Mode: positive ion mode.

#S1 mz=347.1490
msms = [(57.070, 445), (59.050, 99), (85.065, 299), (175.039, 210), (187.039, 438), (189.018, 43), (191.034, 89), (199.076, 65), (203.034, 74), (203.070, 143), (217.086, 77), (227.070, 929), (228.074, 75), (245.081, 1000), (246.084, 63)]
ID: Composition C19H23O6+; not identified further. Likely class: Coumarins and derivatives. Estimated probability 1.00. tR 9.4 min.
Peak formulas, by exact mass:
57.070 = C4H9+
59.050 = C3H7O+
85.065 = C5H9O+
175.039 = C10H7O3+
187.039 = C11H7O3+
191.034 = C10H7O4+
199.076 = C13H11O2+
203.034 = C11H7O4+
203.070 = C12H11O3+
217.086 = C13H13O3+
227.070 = C14H11O3+
245.081 = C14H13O4+

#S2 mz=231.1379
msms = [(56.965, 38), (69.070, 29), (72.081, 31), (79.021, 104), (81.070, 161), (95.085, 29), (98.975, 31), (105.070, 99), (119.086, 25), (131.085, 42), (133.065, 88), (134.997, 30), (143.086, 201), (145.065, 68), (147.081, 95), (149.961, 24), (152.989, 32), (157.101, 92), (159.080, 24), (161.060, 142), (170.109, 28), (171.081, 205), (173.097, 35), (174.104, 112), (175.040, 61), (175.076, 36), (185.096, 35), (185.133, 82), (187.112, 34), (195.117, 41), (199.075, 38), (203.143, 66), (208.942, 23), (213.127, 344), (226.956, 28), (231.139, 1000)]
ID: Composition C15H19O2+; not identified further. Estimated probability 1.00. tR 9.3 min.
Peak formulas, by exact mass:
69.070 = C5H9+
81.070 = C6H9+
95.085 = C7H11+
105.070 = C8H9+
119.086 = C9H11+
131.085 = C10H11+
133.065 = C9H9O+ (loss of C6H10O)
143.086 = C11H11+ (loss of C4H8O2)
145.065 = C10H9O+ (loss of C5H10O)
147.081 = C10H11O+ (loss of C5H8O)
157.101 = C12H13+ (loss of C3H6O2)
159.080 = C11H11O+ (loss of C4H8O)
161.060 = C10H9O2+ (loss of C5H10)
171.081 = C12H11O+ (loss of C3H8O)
173.097 = C12H13O+ (loss of C3H6O)
174.104 = C12H14O+•
175.076 = C11H11O2+ (loss of C4H8)
185.096 = C13H13O+ (loss of C2H6O)
185.133 = C14H17+ (loss of CH2O2)
187.112 = C13H15O+ (loss of C2H4O)
195.117 = C15H15+ (loss of 2 H2O)
203.143 = C14H19O+ (loss of CO)
213.127 = C15H17O+ (loss of H2O)
231.139 = C15H19O2+ (precursor)

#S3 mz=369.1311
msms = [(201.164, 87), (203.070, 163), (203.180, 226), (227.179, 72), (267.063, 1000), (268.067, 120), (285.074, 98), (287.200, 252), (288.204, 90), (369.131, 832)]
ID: Ion C19H22NaO6+, likely [M+Na]+ of C19H22O6; structure open. Likely class: Coumarins and derivatives. Estimated probability 0.99. tR 9.2 min.
Peak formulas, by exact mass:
201.164 = C15H21+
203.070 = C12H11O3+
267.063 = C14H12NaO4+
285.074 = C14H14NaO5+ (loss of C5H8O)
369.131 = C19H22NaO6+ (precursor)

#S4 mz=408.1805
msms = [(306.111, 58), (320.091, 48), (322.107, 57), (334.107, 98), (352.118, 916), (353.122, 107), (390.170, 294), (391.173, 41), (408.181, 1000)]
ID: Ion C24H26NO5+, likely [M+H]+ of C24H25NO5; structure open. Estimated probability 0.92. tR 9.3 min.
Peak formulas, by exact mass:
306.111 = C19H16NO3+
320.091 = C19H14NO4+ (loss of C5H12O)
322.107 = C19H16NO4+ (loss of C5H10O)
334.107 = C20H16NO4+ (loss of C4H10O)
352.118 = C20H18NO5+ (loss of C4H8)
390.170 = C24H24NO4+ (loss of H2O)
408.181 = C24H26NO5+ (precursor)

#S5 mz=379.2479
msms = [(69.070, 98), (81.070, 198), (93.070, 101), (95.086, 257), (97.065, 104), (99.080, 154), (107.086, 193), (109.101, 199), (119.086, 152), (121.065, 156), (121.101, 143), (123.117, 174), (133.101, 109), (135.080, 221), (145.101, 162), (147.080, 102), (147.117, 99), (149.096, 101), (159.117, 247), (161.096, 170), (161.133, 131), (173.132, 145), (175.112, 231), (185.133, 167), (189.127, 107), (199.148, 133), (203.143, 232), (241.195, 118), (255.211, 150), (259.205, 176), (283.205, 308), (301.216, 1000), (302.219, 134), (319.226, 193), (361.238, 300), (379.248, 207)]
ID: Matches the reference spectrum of 5-[5-(acetyloxymethyl)-1,2,4a-trimethyl-7-oxo-3,4,8,8a-tetrahydro-2H-naphthalen-1-yl]-3-methylpentanoic acid. Formula C22H34O5, ion [M+H]+, structure CC(=O)OCC1=CC(=O)CC2C1(C)CCC(C)C2(C)CCC(C)CC(=O)O. Belongs to Lipids and lipid-like molecules / Prenol lipids. tR 9.3 min.
Peak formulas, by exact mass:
69.070 = C5H9+
81.070 = C6H9+
93.070 = C7H9+
95.086 = C7H11+
97.065 = C6H9O+
99.080 = C6H11O+
107.086 = C8H11+
109.101 = C8H13+
119.086 = C9H11+
121.065 = C8H9O+
121.101 = C9H13+
123.117 = C9H15+
133.101 = C10H13+
135.080 = C9H11O+
145.101 = C11H13+
147.080 = C10H11O+
147.117 = C11H15+
149.096 = C10H13O+
159.117 = C12H15+
161.096 = C11H13O+
161.133 = C12H17+
173.132 = C13H17+
175.112 = C12H15O+
185.133 = C14H17+
189.127 = C13H17O+
199.148 = C15H19+
203.143 = C14H19O+
241.195 = C18H25+
255.211 = C19H27+
259.205 = C18H27O+
283.205 = C20H27O+ (loss of C2H8O4)
301.216 = C20H29O2+ (loss of C2H6O3)
319.226 = C20H31O3+ (loss of C2H4O2)
361.238 = C22H33O4+ (loss of H2O)
379.248 = C22H35O5+ (precursor)

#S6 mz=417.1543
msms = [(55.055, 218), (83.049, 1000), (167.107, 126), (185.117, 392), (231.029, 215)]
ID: Ion C22H25O8+, likely [M+H]+ of C22H24O8; structure open. Likely class: Coumarins and derivatives. Estimated probability 0.95. tR 9.4 min.
Possible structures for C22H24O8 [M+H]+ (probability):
0.21 7H-Furo[3,2-g][1]benzopyran, 2-butenoic acid deriv., CC=C(C)C(=O)OC(COc1c2ccoc2c(OC)c2oc(=O)ccc12)C(C)(C)O
0.06 CC=C(C)C(=O)OC(COc1c2occc2c(OC)c2ccc(=O)oc12)C(C)(C)O
0.73 not listed
Peak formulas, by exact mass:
55.055 = C4H7+
83.049 = C5H7O+
167.107 = C10H15O2+
185.117 = C10H17O3+
231.029 = C12H7O5+

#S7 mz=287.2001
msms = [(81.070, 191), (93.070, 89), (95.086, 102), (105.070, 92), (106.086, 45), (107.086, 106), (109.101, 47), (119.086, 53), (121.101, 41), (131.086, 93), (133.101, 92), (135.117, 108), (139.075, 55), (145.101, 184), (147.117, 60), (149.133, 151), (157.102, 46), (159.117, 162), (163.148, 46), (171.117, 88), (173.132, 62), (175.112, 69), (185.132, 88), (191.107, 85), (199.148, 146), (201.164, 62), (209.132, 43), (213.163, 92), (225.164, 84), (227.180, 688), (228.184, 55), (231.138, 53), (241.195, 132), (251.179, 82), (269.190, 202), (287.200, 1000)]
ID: Composition C19H27O2+; not identified further. Estimated probability 0.99. tR 9.2 min.
Peak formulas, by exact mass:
81.070 = C6H9+
93.070 = C7H9+
95.086 = C7H11+
105.070 = C8H9+
107.086 = C8H11+
109.101 = C8H13+
119.086 = C9H11+
121.101 = C9H13+
131.086 = C10H11+
133.101 = C10H13+
135.117 = C10H15+
139.075 = C8H11O2+
145.101 = C11H13+
147.117 = C11H15+
149.133 = C11H17+
157.102 = C12H13+
159.117 = C12H15+
163.148 = C12H19+
171.117 = C13H15+
173.132 = C13H17+
175.112 = C12H15O+
185.132 = C14H17+
191.107 = C12H15O2+ (loss of C7H12)
199.148 = C15H19+ (loss of C4H8O2)
201.164 = C15H21+ (loss of C4H6O2)
209.132 = C16H17+ (loss of C3H10O2)
213.163 = C16H21+ (loss of C3H6O2)
225.164 = C17H21+ (loss of C2H6O2)
227.180 = C17H23+ (loss of C2H4O2)
231.138 = C15H19O2+ (loss of C4H8)
241.195 = C18H25+ (loss of CH2O2)
251.179 = C19H23+ (loss of 2 H2O)
269.190 = C19H25O+ (loss of H2O)
287.200 = C19H27O2+ (precursor)

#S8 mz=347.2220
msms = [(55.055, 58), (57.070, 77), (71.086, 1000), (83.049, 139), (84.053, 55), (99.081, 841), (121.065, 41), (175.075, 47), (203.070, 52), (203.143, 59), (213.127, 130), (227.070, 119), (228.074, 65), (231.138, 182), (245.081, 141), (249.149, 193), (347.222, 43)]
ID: Composition C21H31O4+; not identified further. Estimated probability 1.00. tR 9.2 min.
Peak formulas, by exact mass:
55.055 = C4H7+
57.070 = C4H9+
71.086 = C5H11+
83.049 = C5H7O+
99.081 = C6H11O+
121.065 = C8H9O+
175.075 = C11H11O2+
203.070 = C12H11O3+
203.143 = C14H19O+
213.127 = C15H17O+
231.138 = C15H19O2+
249.149 = C15H21O3+ (loss of C6H10O)
347.222 = C21H31O4+ (precursor)

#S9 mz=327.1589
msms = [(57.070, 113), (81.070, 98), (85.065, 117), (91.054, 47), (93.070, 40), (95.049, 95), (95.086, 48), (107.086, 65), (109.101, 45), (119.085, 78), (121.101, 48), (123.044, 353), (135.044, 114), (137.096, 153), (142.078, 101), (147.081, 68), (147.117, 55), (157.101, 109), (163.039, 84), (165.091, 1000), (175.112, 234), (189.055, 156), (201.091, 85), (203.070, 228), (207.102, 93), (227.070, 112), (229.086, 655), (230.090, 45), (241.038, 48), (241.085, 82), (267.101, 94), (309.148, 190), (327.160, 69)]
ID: Composition C20H23O4+; not identified further. Estimated probability 0.99. tR 9.2 min.
Peak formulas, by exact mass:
57.070 = C4H9+
81.070 = C6H9+
85.065 = C5H9O+
91.054 = C7H7+
93.070 = C7H9+
95.049 = C6H7O+
95.086 = C7H11+
107.086 = C8H11+
109.101 = C8H13+
119.085 = C9H11+
121.101 = C9H13+
123.044 = C7H7O2+
135.044 = C8H7O2+
137.096 = C9H13O+
142.078 = C11H10+•
147.081 = C10H11O+
147.117 = C11H15+
157.101 = C12H13+
163.039 = C9H7O3+
165.091 = C10H13O2+
175.112 = C12H15O+
189.055 = C11H9O3+
201.091 = C13H13O2+
203.070 = C12H11O3+
207.102 = C12H15O3+
227.070 = C14H11O3+
229.086 = C14H13O3+ (loss of C6H10O)
241.085 = C15H13O3+ (loss of C5H10O)
267.101 = C17H15O3+ (loss of C3H8O)
309.148 = C20H21O3+ (loss of H2O)
327.160 = C20H23O4+ (precursor)

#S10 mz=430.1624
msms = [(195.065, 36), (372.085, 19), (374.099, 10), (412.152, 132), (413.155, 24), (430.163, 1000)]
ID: Ion C24H25NNaO5+, likely [M+Na]+ of C24H25NO5; structure open. Estimated probability 0.96. tR 9.3 min.
Peak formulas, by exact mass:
195.065 = C10H11O4+
372.085 = C20H15NNaO5+ (loss of C4H10)
374.099 = C20H17NNaO5+ (loss of C4H8)
412.152 = C24H23NNaO4+ (loss of H2O)
430.163 = C24H25NNaO5+ (precursor)

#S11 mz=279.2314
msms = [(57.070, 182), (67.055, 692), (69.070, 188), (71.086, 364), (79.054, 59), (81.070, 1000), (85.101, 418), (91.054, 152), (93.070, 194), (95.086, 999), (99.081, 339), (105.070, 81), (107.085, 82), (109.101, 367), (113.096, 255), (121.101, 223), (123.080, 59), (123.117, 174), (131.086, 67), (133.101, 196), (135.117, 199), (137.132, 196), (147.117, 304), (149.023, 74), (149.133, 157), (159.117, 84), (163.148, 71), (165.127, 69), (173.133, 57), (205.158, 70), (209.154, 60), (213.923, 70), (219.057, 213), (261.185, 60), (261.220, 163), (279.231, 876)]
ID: Composition C18H31O2+; not identified further. Likely class: Fatty Acyls. Estimated probability 1.00. tR 9.4 min.
Peak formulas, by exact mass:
57.070 = C4H9+
67.055 = C5H7+
69.070 = C5H9+
71.086 = C5H11+
79.054 = C6H7+
81.070 = C6H9+
85.101 = C6H13+
91.054 = C7H7+
93.070 = C7H9+
95.086 = C7H11+
99.081 = C6H11O+
105.070 = C8H9+
107.085 = C8H11+
109.101 = C8H13+
113.096 = C7H13O+
121.101 = C9H13+
123.080 = C8H11O+
123.117 = C9H15+
131.086 = C10H11+
133.101 = C10H13+
135.117 = C10H15+
137.132 = C10H17+
147.117 = C11H15+
149.133 = C11H17+
163.148 = C12H19+
165.127 = C11H17O+
205.158 = C14H21O+ (loss of C4H10O)
209.154 = C13H21O2+ (loss of C5H10)
261.220 = C18H29O+ (loss of H2O)
279.231 = C18H31O2+ (precursor)

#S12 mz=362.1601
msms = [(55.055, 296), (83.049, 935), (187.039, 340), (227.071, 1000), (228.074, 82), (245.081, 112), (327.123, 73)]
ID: Composition C19H24NO6+; not identified further. Likely class: Coumarins and derivatives. Estimated probability 1.00. tR 9.3 min.
Peak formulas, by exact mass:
55.055 = C4H7+
83.049 = C5H7O+
187.039 = C11H7O3+
227.071 = C14H11O3+
245.081 = C14H13O4+
327.123 = C19H19O5+ (loss of H2O + NH3)

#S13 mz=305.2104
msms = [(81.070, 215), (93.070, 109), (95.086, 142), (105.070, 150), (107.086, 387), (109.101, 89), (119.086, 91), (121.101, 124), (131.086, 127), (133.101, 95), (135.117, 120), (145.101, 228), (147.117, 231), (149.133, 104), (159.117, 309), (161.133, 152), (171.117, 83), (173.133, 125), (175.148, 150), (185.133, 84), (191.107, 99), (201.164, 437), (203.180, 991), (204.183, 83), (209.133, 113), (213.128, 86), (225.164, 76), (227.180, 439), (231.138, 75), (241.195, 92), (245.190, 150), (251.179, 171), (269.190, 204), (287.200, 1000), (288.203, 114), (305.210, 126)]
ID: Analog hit: 4-hydroxy-6-[2-(2-methyl-1,2,4a,5,6,7,8,8a-octahydronaphthalen-1-yl)ethyl]oxan-2-one | CC1C=CC2CCCCC2C1CCC1CC(O)CC(=O)O1 | [M+H]+ | delta +12.0000 | +C. Ion C19H29O3+, neutral C19H28O3. The formula is firmer than the structure. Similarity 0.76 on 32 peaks. tR 9.2 min.
Peak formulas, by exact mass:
81.070 = C6H9+
93.070 = C7H9+
95.086 = C7H11+
105.070 = C8H9+
107.086 = C8H11+
109.101 = C8H13+
119.086 = C9H11+
121.101 = C9H13+
131.086 = C10H11+
133.101 = C10H13+
135.117 = C10H15+
145.101 = C11H13+
147.117 = C11H15+
149.133 = C11H17+
159.117 = C12H15+
161.133 = C12H17+
171.117 = C13H15+
173.133 = C13H17+
175.148 = C13H19+
185.133 = C14H17+
191.107 = C12H15O2+
201.164 = C15H21+
225.164 = C17H21+ (loss of C2H8O3)
227.180 = C17H23+ (loss of C2H6O3)
231.138 = C15H19O2+ (loss of C4H10O)
245.190 = C17H25O+ (loss of C2H4O2)
251.179 = C19H23+ (loss of 3 H2O)
269.190 = C19H25O+ (loss of 2 H2O)
287.200 = C19H27O2+ (loss of H2O)
305.210 = C19H29O3+ (precursor)

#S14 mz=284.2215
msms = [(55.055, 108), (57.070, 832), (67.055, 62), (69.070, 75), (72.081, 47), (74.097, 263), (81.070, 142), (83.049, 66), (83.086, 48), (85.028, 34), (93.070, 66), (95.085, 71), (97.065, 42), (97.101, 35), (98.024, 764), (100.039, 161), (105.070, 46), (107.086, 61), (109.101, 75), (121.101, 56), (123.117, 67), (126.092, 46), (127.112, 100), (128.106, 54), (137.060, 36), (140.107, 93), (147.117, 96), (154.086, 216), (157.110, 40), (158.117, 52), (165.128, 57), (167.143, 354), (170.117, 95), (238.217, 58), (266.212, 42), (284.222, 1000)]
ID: Composition C16H30NO3+; not identified further. Estimated probability 0.94. tR 9.4 min.
Peak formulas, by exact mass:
55.055 = C4H7+
57.070 = C4H9+
67.055 = C5H7+
69.070 = C5H9+
72.081 = C4H10N+
74.097 = C4H12N+
81.070 = C6H9+
83.049 = C5H7O+
83.086 = C6H11+
85.028 = C4H5O2+
93.070 = C7H9+
95.085 = C7H11+
97.065 = C6H9O+
97.101 = C7H13+
98.024 = C4H4NO2+
100.039 = C4H6NO2+
105.070 = C8H9+
107.086 = C8H11+
109.101 = C8H13+
121.101 = C9H13+
123.117 = C9H15+
126.092 = C7H12NO+
127.112 = C8H15O+
128.106 = C7H14NO+
137.060 = C8H9O2+
140.107 = C8H14NO+
147.117 = C11H15+
154.086 = C8H12NO2+
158.117 = C8H16NO2+
165.128 = C11H17O+
167.143 = C11H19O+
170.117 = C9H16NO2+
238.217 = C15H28NO+ (loss of CH2O2)
266.212 = C16H28NO2+ (loss of H2O)
284.222 = C16H30NO3+ (precursor)

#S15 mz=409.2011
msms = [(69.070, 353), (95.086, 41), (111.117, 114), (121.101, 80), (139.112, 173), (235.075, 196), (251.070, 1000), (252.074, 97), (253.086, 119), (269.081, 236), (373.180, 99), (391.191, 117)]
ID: Composition C25H29O5+; not identified further. Likely class: Stilbenes. Estimated probability 0.99. tR 9.2 min.
Peak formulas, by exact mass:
69.070 = C5H9+
95.086 = C7H11+
111.117 = C8H15+
121.101 = C9H13+
139.112 = C9H15O+
235.075 = C16H11O2+
251.070 = C16H11O3+
253.086 = C16H13O3+
269.081 = C16H13O4+
373.180 = C25H25O3+ (loss of 2 H2O)
391.191 = C25H27O4+ (loss of H2O)

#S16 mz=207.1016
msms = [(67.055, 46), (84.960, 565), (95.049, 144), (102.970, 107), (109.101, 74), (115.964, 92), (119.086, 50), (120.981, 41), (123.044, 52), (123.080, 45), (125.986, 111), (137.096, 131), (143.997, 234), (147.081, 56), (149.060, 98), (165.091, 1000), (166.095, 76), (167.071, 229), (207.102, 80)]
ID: Composition C12H15O3+; not identified further. Estimated probability 0.98. tR 9.2 min.
Peak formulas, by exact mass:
67.055 = C5H7+
95.049 = C6H7O+
109.101 = C8H13+ (loss of C4H2O3)
119.086 = C9H11+ (loss of C3H4O3)
123.044 = C7H7O2+ (loss of C5H8O)
123.080 = C8H11O+ (loss of C4H4O2)
137.096 = C9H13O+ (loss of C3H2O2)
147.081 = C10H11O+ (loss of C2H4O2)
149.060 = C9H9O2+ (loss of C3H6O)
165.091 = C10H13O2+ (loss of C2H2O)
167.071 = C9H11O3+ (loss of C3H4)
207.102 = C12H15O3+ (precursor)

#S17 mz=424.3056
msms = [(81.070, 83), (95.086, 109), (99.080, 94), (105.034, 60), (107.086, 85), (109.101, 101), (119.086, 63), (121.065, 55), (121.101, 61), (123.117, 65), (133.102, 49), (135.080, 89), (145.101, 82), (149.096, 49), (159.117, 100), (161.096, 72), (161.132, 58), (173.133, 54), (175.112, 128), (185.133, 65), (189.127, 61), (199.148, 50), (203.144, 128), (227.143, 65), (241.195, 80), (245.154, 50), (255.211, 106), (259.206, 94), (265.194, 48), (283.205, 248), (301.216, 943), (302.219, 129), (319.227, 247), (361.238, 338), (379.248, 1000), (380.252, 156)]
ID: Ion C24H42NO5+, likely [M+NH4]+ of C24H38O5; structure open. Estimated probability 0.92. tR 9.3 min.
Peak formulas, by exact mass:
81.070 = C6H9+
95.086 = C7H11+
99.080 = C6H11O+
105.034 = C7H5O+
107.086 = C8H11+
109.101 = C8H13+
119.086 = C9H11+
121.065 = C8H9O+
121.101 = C9H13+
123.117 = C9H15+
133.102 = C10H13+
135.080 = C9H11O+
145.101 = C11H13+
149.096 = C10H13O+
159.117 = C12H15+
161.096 = C11H13O+
161.132 = C12H17+
173.133 = C13H17+
175.112 = C12H15O+
185.133 = C14H17+
189.127 = C13H17O+
199.148 = C15H19+
203.144 = C14H19O+
227.143 = C16H19O+
259.206 = C18H27O+
319.227 = C20H31O3+
361.238 = C22H33O4+ (loss of C2H9NO)
379.248 = C22H35O5+ (loss of C2H7N)

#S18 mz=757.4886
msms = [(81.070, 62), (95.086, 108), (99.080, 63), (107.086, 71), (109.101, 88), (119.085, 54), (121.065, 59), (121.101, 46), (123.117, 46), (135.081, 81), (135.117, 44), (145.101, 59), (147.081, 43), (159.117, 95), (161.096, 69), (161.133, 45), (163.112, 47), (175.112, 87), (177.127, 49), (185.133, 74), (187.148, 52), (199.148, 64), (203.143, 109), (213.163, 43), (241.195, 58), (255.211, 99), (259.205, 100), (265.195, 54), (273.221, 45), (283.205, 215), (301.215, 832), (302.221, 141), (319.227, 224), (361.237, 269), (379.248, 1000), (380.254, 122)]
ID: Composition C44H69O10+; not identified further. Estimated probability 0.98. tR 9.3 min.
Peak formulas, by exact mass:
81.070 = C6H9+
95.086 = C7H11+
99.080 = C6H11O+
107.086 = C8H11+
109.101 = C8H13+
119.085 = C9H11+
121.065 = C8H9O+
121.101 = C9H13+
123.117 = C9H15+
135.081 = C9H11O+
135.117 = C10H15+
145.101 = C11H13+
147.081 = C10H11O+
159.117 = C12H15+
161.096 = C11H13O+
161.133 = C12H17+
163.112 = C11H15O+
175.112 = C12H15O+
177.127 = C12H17O+
185.133 = C14H17+
187.148 = C14H19+
199.148 = C15H19+
203.143 = C14H19O+
213.163 = C16H21+
241.195 = C18H25+
255.211 = C19H27+
259.205 = C18H27O+
265.195 = C20H25+
273.221 = C19H29O+
283.205 = C20H27O+
301.215 = C20H29O2+
319.227 = C20H31O3+
361.237 = C22H33O4+
379.248 = C22H35O5+

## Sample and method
Acquired on: Q-Exactive plus
Dose: concentration level 1
Run type: standard
Material: NIH standard mixture
Method: MS1 resolution 35K, TOP4
Study: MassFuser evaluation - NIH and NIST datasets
